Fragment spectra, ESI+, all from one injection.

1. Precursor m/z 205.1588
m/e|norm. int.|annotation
145.1014|10000|C11H13+
105.0701|9507|C8H9+
205.1595|9316|precursor
187.1481|8618|C14H19+
159.1171|6406|C12H15+
119.0856|5679|C9H11+
131.0856|4995|C10H11+
161.1326|4500|C12H17+
133.1015|4438|C10H13+
93.0701|4324|C7H9+
81.0701|4287|C6H9+
107.0854|3975|C8H11+
95.0854|3965|C7H11+
121.1013|3547|C9H13+
147.1174|3242|C11H15+
177.1640|2583|C13H21+
91.0544|1956|C7H7+
187.1121|1902|
79.0543|1122|C6H7+
117.0700|1064|C9H9+
67.0546|1043|C5H7+
97.0652|1036|C6H9O+
Which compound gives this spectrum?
The ion is C14H21O+. (p = 1.00). Retention 4.7 min.

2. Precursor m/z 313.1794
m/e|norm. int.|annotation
313.1797|10000|precursor
159.0807|9272|C11H11O+
185.0963|3635|C13H13O+
267.1746|1060|C19H23O+
157.1015|756|C12H13+
252.1509|623|
211.1121|545|C15H15O+
145.0652|532|C10H9O+
197.0965|419|C14H13O+
160.0842|375|
169.1016|238|
171.1169|235|
107.0857|209|
131.0856|208|
143.0857|189|
95.0857|185|
149.0966|183|
197.1329|179|
183.1168|168|
145.1012|150|
93.0699|138|
225.1277|127|
What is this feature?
The ion is C20H25O3+. Likely class: Prenol lipids. (p = 1.00). Retention 4.6 min.

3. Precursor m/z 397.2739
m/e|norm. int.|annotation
159.1171|10000|C12H15+
397.2729|5933|precursor
173.1328|2006|C13H17+
161.1326|1399|C12H17+
131.0855|847|C10H11+
119.0855|838|C9H11+
105.0701|819|C8H9+
107.0859|759|C8H11+
135.1167|708|C10H15+
145.1008|658|C11H13+
147.1172|625|C11H15+
133.1013|601|C10H13+
93.0698|543|C7H9+
81.0702|523|C6H9+
160.1201|499|
121.1010|318|
95.0855|297|
91.0541|182|
157.1009|172|
117.0697|163|
109.1012|161|
187.1477|158|
Which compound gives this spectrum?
Ion formula probably C26H37O3+. (p = 0.58). Retention 4.8 min.

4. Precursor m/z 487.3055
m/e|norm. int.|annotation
149.0966|10000|C10H13O+
161.1326|3459|C12H17+
121.1013|2854|C9H13+
185.1324|2585|C14H17+
441.2990|2554|C28H41O4+
107.0857|2549|C8H11+
159.1165|2375|C12H15+
469.2924|1556|
173.1326|1499|C13H17+
171.1170|1360|C13H15+
147.1168|1323|C11H15+
199.1492|1311|C15H19+
187.1484|1310|C14H19+
95.0857|1230|C7H11+
423.2912|1068|C28H39O3+
233.1541|1033|C15H21O2+
487.2982|1030|
93.0699|993|C7H9+
119.0854|937|C9H11+
133.1012|922|C10H13+
282.2033|847|
135.1171|825|C10H15+
What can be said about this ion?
The ion is C29H43O6+. (p = 1.00). Retention 4.6 min.

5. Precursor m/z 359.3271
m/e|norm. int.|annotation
324.2898|10000|C20H38NO2+
341.3171|9424|C20H41N2O2+
359.3271|6040|precursor
72.0812|5112|C4H10N+
95.0859|1226|C7H11+
81.0703|905|C6H9+
109.1014|742|C8H13+
69.0703|348|
342.2984|346|
73.0653|341|
83.0857|322|
325.2928|306|
67.0547|304|
306.2783|276|
98.0603|227|
97.1014|217|
170.8545|200|
55.0550|167|
111.9485|166|
What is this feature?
Likely formula C20H42N2O3 ([M+H]+, ion C20H43N2O3+). (p = 0.87). Retention 4.7 min.
Possible structures for C20H42N2O3 [M+H]+ (probability): 0.08 NCCCCNC(=O)CCCCCCCCC(O)CCCCCCO (in silico); 0.07 NCCCCNC(=O)CCCCCCCC(O)CCCCCCCO (in silico); 0.85 something else

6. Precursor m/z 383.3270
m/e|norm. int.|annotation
365.3176|10000|C22H41N2O2+
72.0811|6699|C4H10N+
348.2902|5322|C22H38NO2+
81.0702|2009|C6H9+
383.3228|1107|precursor
70.0655|1047|C4H8N+
366.3217|881|
95.0854|878|C7H11+
161.1326|687|C12H17+
109.1012|668|C8H13+
93.0702|646|C7H9+
67.0546|616|C5H7+
147.1167|602|C11H15+
310.7411|563|
318.6954|541|
55.0546|524|C4H7+
105.0710|506|C8H9+
113.0633|483|
What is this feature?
Likely formula C22H42N2O3 ([M+H]+, ion C22H43N2O3+). (p = 0.97). Retention 4.6 min.

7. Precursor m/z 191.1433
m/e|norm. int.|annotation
191.1435|10000|precursor
173.1332|4980|C13H17+
131.0857|4148|C10H11+
145.1017|3328|C11H13+
107.0855|2798|C8H11+
147.1173|2194|C11H15+
119.0858|1799|C9H11+
81.0701|1571|C6H9+
121.1015|1554|C9H13+
105.0701|1498|C8H9+
93.0701|1456|C7H9+
95.0855|1388|C7H11+
135.0803|1378|C9H11O+
173.0961|1337|
91.0545|1290|C7H7+
133.1016|1208|C10H13+
135.1176|507|C10H15+
163.1487|467|C12H19+
163.1123|466|C11H15O+
149.1328|401|C11H17+
69.0704|371|C5H9+
117.0699|357|C9H9+
Best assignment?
The ion is C13H19O+. (p = 1.00). Retention 4.6 min.

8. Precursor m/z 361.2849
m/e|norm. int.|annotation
361.2856|10000|precursor
72.0811|8511|C4H10N+
344.2589|7090|C22H34NO2+
67.0546|2388|C5H7+
245.1904|2241|C17H25O+
81.0702|2240|C6H9+
175.0757|1827|C11H11O2+
147.0806|1824|C10H11O+
273.1848|1738|C18H25O2+
290.2116|1609|C18H28NO2+
163.0757|1449|C10H11O2+
151.0758|1340|C9H11O2+
255.1745|1186|
227.1804|1052|C17H23+
109.1015|966|C8H13+
175.1119|936|C12H15O+
69.0703|930|C5H9+
123.1167|771|C9H15+
171.1172|734|C13H15+
161.0962|703|C11H13O+
185.0966|699|C13H13O+
95.0858|658|C7H11+
What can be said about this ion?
The ion is C22H37N2O2+. (p = 0.99). Retention 4.6 min.

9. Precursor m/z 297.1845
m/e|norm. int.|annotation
297.1854|10000|precursor
251.1796|5962|C19H23+
145.1014|4543|C11H13+
195.1175|4431|C15H15+
209.1322|1830|C16H17+
95.0857|1718|C7H11+
109.1012|1604|C8H13+
81.0701|1576|C6H9+
93.0701|1498|C7H9+
279.2324|1273|
269.1900|1259|C19H25O+
279.1763|1202|
157.1015|839|C12H13+
236.1557|795|C18H20+•
121.1012|706|C9H13+
183.1178|685|C14H15+
69.0703|660|C5H9+
133.1010|654|C10H13+
67.0547|630|C5H7+
269.1554|628|
223.1490|538|C17H19+
169.1008|519|C13H13+
What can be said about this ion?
The ion is C20H25O2+. Likely class: Prenol lipids. (p = 1.00). Retention 4.6 min.

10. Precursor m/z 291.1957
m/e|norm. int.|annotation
291.1958|10000|precursor
81.0701|1599|C6H9+
121.1013|1506|C9H13+
95.0859|1495|C7H11+
166.0858|1375|
109.1014|1368|C8H13+
135.0806|1298|C9H11O+
147.1169|1155|C11H15+
93.0701|1146|C7H9+
107.0856|1131|C8H11+
273.1868|1076|
175.1110|1067|C12H15O+
135.1167|886|C10H15+
213.1606|867|
69.0703|845|C5H9+
283.8625|788|
67.0547|787|C5H7+
177.8147|773|
243.7493|714|
83.0855|692|C6H11+
91.0542|646|C7H7+
66.8929|632|
What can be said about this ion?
The ion is C18H27O3+. (p = 0.98). Retention 4.6 min.

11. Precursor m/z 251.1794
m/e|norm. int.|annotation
251.1798|10000|precursor
195.1171|9272|C15H15+
223.1485|1443|C17H19+
209.1324|1099|C16H17+
181.1015|961|C14H13+
236.1553|296|
196.1201|262|
221.1323|235|
167.0852|227|
210.1395|181|
183.1169|164|
123.9600|163|
107.0316|144|
86.1025|143|
What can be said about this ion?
The ion is C19H23+. (p = 0.99). Retention 4.6 min.

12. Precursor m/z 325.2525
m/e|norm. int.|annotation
325.2522|10000|precursor
307.2421|3394|C23H31+
81.0703|2139|C6H9+
161.1329|1239|C12H17+
211.1480|999|C16H19+
105.0700|812|C8H9+
202.0855|809|
109.1012|808|C8H13+
95.0852|770|C7H11+
173.1324|748|C13H17+
215.1440|729|C15H19O+
119.0858|698|C9H11+
107.0856|696|C8H11+
163.1481|661|C12H19+
93.0701|576|C7H9+
135.1161|533|C10H15+
106.0055|481|
53.9197|450|
What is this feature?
The ion is C23H33O+. (p = 0.99). Retention 4.7 min.
Possible structures for C23H36O3 [M+H-2H2O]+ (probability): 0.05 CC(=CC(=O)O)C1CCC2C3CCC4CC(O)CCC4(C)C3CCC12C; 0.03 CC12CCC(O)CC1CCC1C2CCC2(C)C(C3CCC(=O)O3)CCC12; 0.03 CC12CCCCC1CCC1C2CC(=O)C2(C)C(CCCC(=O)O)CCC12; 0.89 something else

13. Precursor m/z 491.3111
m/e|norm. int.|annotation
84.0810|10000|C5H10N+
473.3017|6836|C27H41N2O5+
130.0864|3970|C6H12NO2+
255.1706|3506|C13H23N2O3+
166.1591|2627|C11H20N+
128.0709|2203|C6H10NO2+
183.1859|2100|C11H23N2+
128.1074|1722|C7H14NO+
327.1958|1597|C21H27O3+
491.3127|1581|precursor
100.1121|1246|C6H14N+
82.0656|1213|C5H8N+
405.2391|1172|C22H33N2O5+
201.1279|1035|C14H17O+
455.2897|1010|C27H39N2O4+
410.2689|919|C26H36NO3+
404.2308|473|
126.0916|427|C7H12NO+
173.1332|399|
95.0858|386|
210.1497|383|
192.1385|381|
Annotation?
Ion formula probably C27H43N2O6+. (p = 0.77). Retention 4.6 min.

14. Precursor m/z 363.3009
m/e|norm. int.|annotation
72.0811|10000|C4H10N+
363.3005|6421|precursor
70.0656|5786|C4H8N+
346.2741|3906|C22H36NO2+
257.1902|2213|
91.0542|1782|C7H7+
133.1015|1133|C10H13+
93.0700|1006|C7H9+
121.1011|924|C9H13+
81.0702|912|C6H9+
229.1964|901|C17H25+
95.0851|862|C7H11+
105.0703|847|C8H9+
119.0855|796|C9H11+
173.0966|768|C12H13O+
107.0857|764|C8H11+
67.0546|731|C5H7+
79.0543|720|C6H7+
131.0858|715|C10H11+
328.2648|696|C22H34NO+
145.1015|672|C11H13+
159.1167|632|C12H15+
Annotation?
Ion formula probably C22H39N2O2+. (p = 0.89). Retention 4.8 min.

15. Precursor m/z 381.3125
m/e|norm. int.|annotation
381.3100|10000|precursor
72.0812|4639|C4H10N+
363.3006|2527|C22H39N2O2+
346.2752|1975|C22H36NO2+
364.2863|1749|C22H38NO3+
113.0599|795|C6H9O2+
109.1014|743|C8H13+
95.0861|637|C7H11+
223.2054|572|C15H27O+
121.1009|491|C9H13+
119.0856|464|C9H11+
81.0700|446|C6H9+
357.9738|414|
266.8896|412|
285.3562|406|
83.0860|403|C6H11+
109.9528|373|
69.0703|351|C5H9+
80.9219|350|
123.9444|348|
106.9148|345|
107.0859|330|C8H11+
Identity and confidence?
The ion is C22H41N2O3+. (p = 0.99). Retention 4.8 min.

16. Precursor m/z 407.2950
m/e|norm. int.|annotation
407.2936|10000|precursor
187.1485|5723|C14H19+
173.1328|3628|C13H17+
145.1014|3569|C11H13+
159.1173|2732|C12H15+
147.1169|2491|C11H15+
95.0856|2469|C7H11+
201.1632|2428|C15H21+
161.1327|2354|C12H17+
121.1012|2352|C9H13+
107.0859|2197|C8H11+
133.1015|2184|C10H13+
389.2814|2058|
119.0853|1821|C9H11+
109.1015|1813|C8H13+
105.0702|1802|C8H9+
175.1484|1519|C13H19+
131.0856|1410|C10H11+
161.0965|1359|C11H13O+
171.1171|1300|C13H15+
185.1324|1255|C14H17+
135.1168|1235|C10H15+
Annotation?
The ion is best explained as C28H39O2+. Retention 4.6 min.

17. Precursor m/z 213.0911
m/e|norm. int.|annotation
135.0442|10000|C8H7O2+
213.0913|7686|precursor
107.0493|4558|C7H7O+
91.0544|1218|C7H7+
167.0858|944|C13H11+
103.0544|766|C8H7+
121.0285|682|C7H5O2+
157.1014|519|C12H13+
195.0810|452|C14H11O+
143.0858|393|
177.0701|363|
109.0285|300|
152.0624|275|
79.0546|218|
136.0474|204|
129.0703|202|
185.0967|200|
171.1168|179|
165.0702|173|
145.1011|165|
68.9974|125|
105.0700|117|
Which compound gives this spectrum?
The ion is C14H13O2+. (p = 1.00). Retention 4.7 min.

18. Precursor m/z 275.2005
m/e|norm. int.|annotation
275.2006|10000|precursor
257.1896|2542|C18H25O+
119.0857|2098|C9H11+
133.1015|1630|C10H13+
105.0699|1027|C8H9+
159.1171|974|C12H15+
147.1169|944|C11H15+
171.1177|814|C13H15+
121.1013|808|C9H13+
95.0856|756|C7H11+
81.0702|698|C6H9+
79.0548|676|C6H7+
229.1960|642|C17H25+
93.0702|635|C7H9+
173.1312|627|
91.0544|620|C7H7+
161.0961|590|C11H13O+
211.1487|565|C16H19+
229.1595|555|C16H21O+
265.2313|555|
197.1329|548|C15H17+
157.1015|545|C12H13+
Which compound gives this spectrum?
The ion is C18H27O2+. (p = 1.00). Retention 4.7 min.

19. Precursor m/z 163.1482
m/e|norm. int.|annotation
163.1483|10000|precursor
107.0856|8750|C8H11+
113.9639|6040|
121.1014|5039|C9H13+
93.0701|3801|C7H9+
81.0701|2812|C6H9+
135.1168|2800|C10H15+
95.0857|2698|C7H11+
79.0545|1544|C6H7+
145.1016|1538|
72.9374|1227|
131.9744|1205|
131.0490|1191|
107.0493|1136|
135.0804|937|
117.0702|810|
105.0692|652|C8H9+
67.0545|635|C5H7+
90.0106|502|
What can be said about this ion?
The ion is C12H19+. (p = 0.99). Retention 4.7 min.

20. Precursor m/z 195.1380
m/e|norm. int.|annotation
109.1012|10000|C8H13+
57.0704|8853|C4H9+
111.0806|6440|C7H11O+
149.1324|5864|C11H17+
167.1434|5596|C11H19O+
95.0856|5054|C7H11+
125.0963|3250|C8H13O+
139.0756|2888|C8H11O2+
195.1383|2559|precursor
93.0700|2407|C7H9+
151.1483|2207|C11H19+
107.0857|2067|C8H11+
67.0547|1979|C5H7+
135.1169|1918|C10H15+
121.1012|1530|C9H13+
123.1168|1364|C9H15+
81.0702|1307|C6H9+
133.1015|1160|C10H13+
83.0858|1096|C6H11+
135.0442|1037|
59.0497|1035|C3H7O+
136.0477|624|
Annotation?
The ion is C12H19O2+. (p = 1.00). Retention 4.8 min.

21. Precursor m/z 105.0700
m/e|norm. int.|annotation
105.0700|10000|precursor
79.0544|2379|C6H7+
103.0544|1752|
53.0392|708|C4H5+
95.0491|620|
97.0076|360|
58.0655|129|
95.0439|103|
64.9275|89|
70.8962|85|
Annotation?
The ion is C8H9+. May be an in-source fragment. (p = 1.00). Retention 4.7 min.

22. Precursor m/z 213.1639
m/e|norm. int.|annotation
213.1640|10000|precursor
157.1014|2627|C12H13+
171.1172|1949|C13H15+
143.0858|1222|C11H11+
145.1011|480|C11H13+
131.0859|464|C10H11+
117.0700|446|C9H9+
95.0857|352|C7H11+
129.0701|336|C10H9+
159.1169|286|C12H15+
88.0761|286|
109.1015|277|C8H13+
171.0803|269|
133.1009|269|C10H13+
185.1324|250|C14H17+
119.0861|247|C9H11+
169.1017|244|C13H13+
198.1419|210|
131.1593|191|
118.9497|181|
65.9638|159|
70.0652|152|
What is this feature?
The ion is C16H21+. (p = 1.00). Retention 4.6 min.

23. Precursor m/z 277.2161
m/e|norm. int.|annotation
277.2166|10000|precursor
93.0699|4006|C7H9+
135.1171|3821|C10H15+
107.0857|3455|C8H11+
81.0701|2891|C6H9+
95.0856|2874|C7H11+
121.1013|2668|C9H13+
149.1326|2156|C11H17+
67.0546|2032|C5H7+
119.0857|1910|C9H11+
133.1012|1841|C10H13+
79.0546|1763|C6H7+
147.1170|825|C11H15+
91.0545|782|C7H7+
163.1478|729|C12H19+
83.0857|708|C6H11+
109.1013|684|C8H13+
55.0548|674|C4H7+
213.1638|609|C16H21+
111.0812|575|C7H11O+
207.1381|534|C13H19O2+
171.1172|522|
What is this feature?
The ion is C18H29O2+. (p = 1.00). Retention 4.7 min.

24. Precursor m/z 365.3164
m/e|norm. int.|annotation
365.3169|10000|precursor
72.0811|7539|C4H10N+
348.2901|6836|C22H38NO2+
70.0655|2485|C4H8N+
81.0702|1227|C6H9+
95.0856|1134|C7H11+
93.0700|774|C7H9+
67.0546|676|C5H7+
349.2928|647|
133.1013|562|C10H13+
109.1013|529|C8H13+
330.2782|493|C22H36NO+
105.0698|488|C8H9+
98.0603|459|C5H8NO+
121.1016|451|C9H13+
73.0651|438|C4H9O+
107.0854|411|C8H11+
119.0859|405|C9H11+
135.1169|396|C10H15+
147.1166|242|
55.0548|237|
69.0702|213|
Annotation?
The ion is C22H41N2O2+. (p = 0.99). Retention 4.6 min.

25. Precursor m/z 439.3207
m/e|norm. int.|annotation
439.3217|10000|precursor
161.1327|8911|C12H17+
95.0856|8589|C7H11+
145.1013|7905|C11H13+
159.1173|7422|C12H15+
173.1331|7422|C13H17+
107.0857|7344|C8H11+
133.1013|7065|C10H13+
81.0702|6055|C6H9+
201.1639|5923|C15H21+
147.1167|5596|C11H15+
109.1013|5347|C8H13+
119.0856|5186|C9H11+
215.1799|5146|C16H23+
121.1013|4719|C9H13+
187.1486|3818|C14H19+
175.1483|3735|C13H19+
163.1484|3542|C12H19+
203.1799|3469|C15H23+
105.0702|3384|C8H9+
93.0701|2808|C7H9+
135.1173|2407|C10H15+
Best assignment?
Level 3: related to the [M+H]+ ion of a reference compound, CC(=CCCC(C)C1CCC2(C)C3=CCC4C(C)(C)C(=O)CCC4(C)C3CCC12C)C(=O)O, with -CH4 (-16.0313 Da). Ion C29H43O3+, neutral C29H42O3. The formula is firmer than the structure. Retention 4.7 min.

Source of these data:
Organism or sample type: Mus musculus
Acquired on: Q Exactive
Study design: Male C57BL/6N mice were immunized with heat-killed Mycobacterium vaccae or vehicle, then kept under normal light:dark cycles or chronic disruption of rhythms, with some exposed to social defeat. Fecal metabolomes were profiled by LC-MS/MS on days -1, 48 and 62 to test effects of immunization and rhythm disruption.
Strain: C57BL/6N
Treatment: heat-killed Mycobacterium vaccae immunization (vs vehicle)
Setting: chronic disruption of rhythms
Time: day 62
Method: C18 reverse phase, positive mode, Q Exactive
Material: feces
Latitude and longitude as deposited: 40.10 N, 107.25 W
Social defeat: SHC
Study: ONR Primary - Stool
